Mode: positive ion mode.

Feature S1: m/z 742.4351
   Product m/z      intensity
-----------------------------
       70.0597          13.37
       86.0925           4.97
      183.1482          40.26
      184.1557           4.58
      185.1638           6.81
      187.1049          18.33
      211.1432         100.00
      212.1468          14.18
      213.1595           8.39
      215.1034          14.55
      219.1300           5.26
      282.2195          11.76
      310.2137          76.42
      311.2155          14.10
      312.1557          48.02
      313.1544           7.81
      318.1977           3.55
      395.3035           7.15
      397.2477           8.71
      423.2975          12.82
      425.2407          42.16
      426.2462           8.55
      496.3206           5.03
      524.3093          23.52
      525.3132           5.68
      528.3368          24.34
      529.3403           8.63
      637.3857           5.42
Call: C34H60N7O11+; most likely C34H59N7O11 as [M+H]+. No structure assigned. RT = 4.2 min.
Fragment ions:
183.1482 = C10H19N2O+
184.1557 = C8H18N5+
185.1638 = C10H21N2O+
211.1432 = C11H19N2O2+
213.1595 = C11H21N2O2+
282.2195 = C20H28N+
313.1544 = C18H21N2O3+
397.2477 = C24H33N2O3+
637.3857 = C31H53N6O8+

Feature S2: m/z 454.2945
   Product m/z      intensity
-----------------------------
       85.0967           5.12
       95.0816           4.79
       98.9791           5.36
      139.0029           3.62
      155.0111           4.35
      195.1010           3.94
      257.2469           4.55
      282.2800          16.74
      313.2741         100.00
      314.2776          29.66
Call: lysophosphatidylethanolamine; LPE 16:0; C21H44NO7P; [M+H]+. The spectrum gives chain length, not branching or attachment site. RT = 7.7 min.
Fragment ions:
257.2469 = C16H33O2+
282.2800 = C18H36NO+
313.2741 = C19H37O3+

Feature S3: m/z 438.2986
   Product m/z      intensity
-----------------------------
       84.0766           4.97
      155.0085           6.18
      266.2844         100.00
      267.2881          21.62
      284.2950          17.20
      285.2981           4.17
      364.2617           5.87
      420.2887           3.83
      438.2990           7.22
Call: LPE O-16:1, C21H44NO6P, [M+H]+ (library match). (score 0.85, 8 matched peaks). RT = 7.9 min.
Fragment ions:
155.0085 = C3H8O5P+
266.2844 = C18H36N+
284.2950 = C18H38NO+
364.2617 = C18H39NO4P+ loss of C3H6O2
420.2887 = C21H43NO5P+ loss of H2O
438.2990 = C21H45NO6P+ (precursor)

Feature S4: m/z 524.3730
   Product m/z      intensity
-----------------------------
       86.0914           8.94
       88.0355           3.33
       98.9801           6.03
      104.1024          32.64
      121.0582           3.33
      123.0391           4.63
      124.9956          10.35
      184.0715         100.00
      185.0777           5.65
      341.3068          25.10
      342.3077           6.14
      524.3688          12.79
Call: [M+H]+ of LPC 18:0, C26H54NO7P; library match, given at the level the spectrum supports. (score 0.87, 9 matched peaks). RT = 8.5 min.
Fragment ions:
184.0715 = C5H15NO4P+
524.3688 = C26H55NO7P+ (precursor)

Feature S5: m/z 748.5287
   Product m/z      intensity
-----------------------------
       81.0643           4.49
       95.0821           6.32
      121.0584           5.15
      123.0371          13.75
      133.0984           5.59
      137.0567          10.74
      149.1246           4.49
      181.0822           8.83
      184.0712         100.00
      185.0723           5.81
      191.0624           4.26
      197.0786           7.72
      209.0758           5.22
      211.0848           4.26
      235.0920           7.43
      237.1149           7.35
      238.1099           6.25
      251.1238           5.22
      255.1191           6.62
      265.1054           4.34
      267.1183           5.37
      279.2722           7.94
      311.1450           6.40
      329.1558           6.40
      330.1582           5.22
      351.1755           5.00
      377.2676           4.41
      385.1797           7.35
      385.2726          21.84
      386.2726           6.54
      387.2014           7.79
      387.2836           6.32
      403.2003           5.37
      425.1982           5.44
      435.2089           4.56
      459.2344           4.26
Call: Tentative composition C43H75NO7P+. Class: Glycerophospholipids. RT = 11.0 min.
Fragment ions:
184.0712 = C5H15NO4P+
197.0786 = C10H13O4+
267.1183 = C21H15+
311.1450 = C23H19O+
351.1755 = C26H23O+
377.2676 = C23H37O4+
403.2003 = C23H32O4P+

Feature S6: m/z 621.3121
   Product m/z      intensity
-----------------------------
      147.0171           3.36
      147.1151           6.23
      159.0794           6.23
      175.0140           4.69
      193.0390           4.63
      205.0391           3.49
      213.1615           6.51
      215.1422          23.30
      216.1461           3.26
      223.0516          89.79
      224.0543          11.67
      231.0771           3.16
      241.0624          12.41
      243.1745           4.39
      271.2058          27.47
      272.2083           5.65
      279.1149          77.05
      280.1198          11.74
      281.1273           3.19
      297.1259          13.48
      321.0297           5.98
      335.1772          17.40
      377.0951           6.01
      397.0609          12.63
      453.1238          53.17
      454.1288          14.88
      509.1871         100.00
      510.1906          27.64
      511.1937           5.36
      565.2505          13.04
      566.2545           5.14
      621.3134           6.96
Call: C33H51O7P2+; most likely C33H50O7P2 as [M+H]+. No structure assigned. Class: Benzene and substituted derivatives. RT = 11.1 min.
Chance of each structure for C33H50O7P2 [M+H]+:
CC(C)(C)c1ccc(OP2OCC3(CO2)COP(=O)(Oc2ccc(C(C)(C)C)cc2C(C)(C)C)OC3)c(C(C)(C)C)c1, p=0.30
CC(C)(C)c1ccc(OP2(=O)OCC3(CO2)COP(=O)(c2ccc(C(C)(C)C)cc2C(C)(C)C)OC3)c(C(C)(C)C)c1 (in silico), p=0.04
other, p=0.66
Fragment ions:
147.1151 = C11H15+
159.0794 = C11H11O+
175.0140 = C6H8O4P+
213.1615 = C16H21+
215.1422 = C15H19O+
243.1745 = C17H23O+
271.2058 = C19H27O+
397.0609 = C17H19O7P2+
453.1238 = C21H27O7P2+
509.1871 = C25H35O7P2+
565.2505 = C29H43O7P2+ loss of C4H8
621.3134 = C33H51O7P2+ (precursor)

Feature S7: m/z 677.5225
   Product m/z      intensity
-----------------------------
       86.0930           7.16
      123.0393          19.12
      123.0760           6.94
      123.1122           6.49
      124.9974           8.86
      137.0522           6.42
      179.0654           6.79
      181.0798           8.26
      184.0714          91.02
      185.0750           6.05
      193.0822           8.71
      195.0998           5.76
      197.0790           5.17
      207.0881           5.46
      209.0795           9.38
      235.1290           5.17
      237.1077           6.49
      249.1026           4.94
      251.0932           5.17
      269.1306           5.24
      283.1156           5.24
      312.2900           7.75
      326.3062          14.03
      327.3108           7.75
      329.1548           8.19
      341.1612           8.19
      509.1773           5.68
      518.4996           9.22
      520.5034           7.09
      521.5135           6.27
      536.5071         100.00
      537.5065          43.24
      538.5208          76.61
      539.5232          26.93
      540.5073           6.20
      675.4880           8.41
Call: Unassigned. RT = 11.2 min

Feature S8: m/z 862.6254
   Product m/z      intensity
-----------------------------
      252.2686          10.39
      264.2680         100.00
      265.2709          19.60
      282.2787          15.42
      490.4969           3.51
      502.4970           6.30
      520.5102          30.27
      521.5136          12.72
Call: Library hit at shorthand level: Hex2Cer 18:1;O2/16:0 | C46H87NO13 | [M+H]+. RT = 11.4 min.
Fragment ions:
252.2686 = C17H34N+
264.2680 = C18H34N+
282.2787 = C18H36NO+
490.4969 = C33H64NO+
502.4970 = C34H64NO+
520.5102 = C34H66NO2+

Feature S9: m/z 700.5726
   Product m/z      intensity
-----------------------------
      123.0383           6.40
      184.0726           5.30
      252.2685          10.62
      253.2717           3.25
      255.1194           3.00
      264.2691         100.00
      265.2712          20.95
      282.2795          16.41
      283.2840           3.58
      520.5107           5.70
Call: Level 3: HexCer 18:1;O2/16:0 | C40H77NO8 | [M+H]+. RT = 11.9 min.
Fragment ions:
252.2685 = C17H34N+
264.2691 = C18H34N+
282.2795 = C18H36NO+
520.5107 = C34H66NO2+

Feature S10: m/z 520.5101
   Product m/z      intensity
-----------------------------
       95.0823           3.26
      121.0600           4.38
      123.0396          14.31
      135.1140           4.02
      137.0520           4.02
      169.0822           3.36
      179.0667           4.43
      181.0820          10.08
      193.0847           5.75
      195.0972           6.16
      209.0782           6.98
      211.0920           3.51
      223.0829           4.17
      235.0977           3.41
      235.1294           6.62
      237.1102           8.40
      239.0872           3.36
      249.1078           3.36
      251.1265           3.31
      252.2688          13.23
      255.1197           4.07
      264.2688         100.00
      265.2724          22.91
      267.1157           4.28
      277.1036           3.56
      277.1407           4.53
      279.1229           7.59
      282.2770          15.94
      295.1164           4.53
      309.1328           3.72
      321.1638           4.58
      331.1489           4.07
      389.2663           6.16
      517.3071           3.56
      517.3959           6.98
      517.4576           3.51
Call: Head-group and chain ions give ceramide: Cer 18:1;O2/16:0, C34H67NO3, [M+H-H2O]+. RT = 13.0 min.
Fragment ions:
252.2688 = C17H34N+
264.2688 = C18H34N+
282.2770 = C18H36NO+

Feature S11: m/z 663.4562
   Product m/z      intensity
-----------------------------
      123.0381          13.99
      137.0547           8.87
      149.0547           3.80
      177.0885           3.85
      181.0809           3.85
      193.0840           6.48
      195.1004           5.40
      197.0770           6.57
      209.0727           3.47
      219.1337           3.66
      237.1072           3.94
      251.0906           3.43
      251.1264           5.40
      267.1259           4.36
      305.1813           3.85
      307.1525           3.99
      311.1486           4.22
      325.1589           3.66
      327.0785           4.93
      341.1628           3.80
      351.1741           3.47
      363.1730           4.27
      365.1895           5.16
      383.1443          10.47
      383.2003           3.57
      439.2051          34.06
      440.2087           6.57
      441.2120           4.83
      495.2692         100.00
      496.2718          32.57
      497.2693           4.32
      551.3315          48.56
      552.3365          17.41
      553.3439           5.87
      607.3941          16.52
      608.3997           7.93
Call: Level 3: C42H63O4P | [M+H]+ | Tris(2,4-di-tert-butylphenyl)phosphate or isomer | CC(C)(C)c1ccc(OP(=O)(Oc2ccc(C(C)(C)C)cc2C(C)(C)C)Oc2ccc(C(C)(C)C)cc2C(C)(C)C)c(C(C)(C)C)c1. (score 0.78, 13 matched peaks). RT = 13.7 min.
Fragment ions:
439.2051 = C26H32O4P+
495.2692 = C30H40O4P+
551.3315 = C34H48O4P+
607.3941 = C38H56O4P+ loss of C4H8

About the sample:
Species: Homo sapiens
MS platform: maXis
This injection: clinical group: cystic fibrosis; method: Bruker maXis Impact II, C18 reversed-phase LC-MS/MS; extract: ethyl acetate and methanol; material: sputum
Dataset: Longitudinal CF Sputum Samples
